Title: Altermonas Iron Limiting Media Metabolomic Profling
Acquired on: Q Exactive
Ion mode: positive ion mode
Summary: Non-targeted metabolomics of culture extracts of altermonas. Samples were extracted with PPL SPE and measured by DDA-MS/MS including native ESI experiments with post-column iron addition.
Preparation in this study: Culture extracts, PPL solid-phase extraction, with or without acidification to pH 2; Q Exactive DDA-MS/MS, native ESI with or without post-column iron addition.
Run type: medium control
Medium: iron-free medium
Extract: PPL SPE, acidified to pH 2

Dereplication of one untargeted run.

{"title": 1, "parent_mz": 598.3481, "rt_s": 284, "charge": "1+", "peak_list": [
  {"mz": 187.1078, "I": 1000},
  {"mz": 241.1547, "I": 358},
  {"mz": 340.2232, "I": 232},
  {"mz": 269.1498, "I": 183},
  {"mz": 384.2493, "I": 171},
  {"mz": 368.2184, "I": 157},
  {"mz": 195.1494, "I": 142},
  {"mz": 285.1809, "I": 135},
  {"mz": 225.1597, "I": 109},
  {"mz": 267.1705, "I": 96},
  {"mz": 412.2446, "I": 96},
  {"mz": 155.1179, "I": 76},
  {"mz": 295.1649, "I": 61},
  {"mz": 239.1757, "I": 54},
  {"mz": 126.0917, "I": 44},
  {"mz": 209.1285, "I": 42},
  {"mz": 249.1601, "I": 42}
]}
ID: Not annotated.

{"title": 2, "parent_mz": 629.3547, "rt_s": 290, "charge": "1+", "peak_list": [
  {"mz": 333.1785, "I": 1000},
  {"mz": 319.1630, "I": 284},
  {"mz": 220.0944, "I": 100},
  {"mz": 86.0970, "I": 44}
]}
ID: No confident match or formula.

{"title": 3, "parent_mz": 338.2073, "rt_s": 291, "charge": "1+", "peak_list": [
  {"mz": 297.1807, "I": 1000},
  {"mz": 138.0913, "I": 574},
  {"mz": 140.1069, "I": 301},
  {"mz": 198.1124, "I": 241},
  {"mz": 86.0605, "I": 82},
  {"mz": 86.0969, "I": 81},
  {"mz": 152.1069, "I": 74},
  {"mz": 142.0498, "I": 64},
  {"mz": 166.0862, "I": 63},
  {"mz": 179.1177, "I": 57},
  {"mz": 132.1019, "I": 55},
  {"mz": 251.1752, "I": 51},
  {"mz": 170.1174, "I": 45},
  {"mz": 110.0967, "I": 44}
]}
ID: The ion is C17H28N3O4+. Another ion of the same compound would help confirm this.
Fragment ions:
86.0605 C4H8NO+
86.0969 C5H12N+
110.0967 C7H12N+
132.1019 C6H14NO2+
138.0913 C8H12NO+
140.1069 C8H14NO+
142.0498 C6H8NO3+
152.1069 C9H14NO+
166.0862 C9H12NO2+
170.1174 C9H16NO2+
179.1177 C10H15N2O+
198.1124 C10H16NO3+
251.1752 C14H23N2O2+
297.1807 C15H25N2O4+
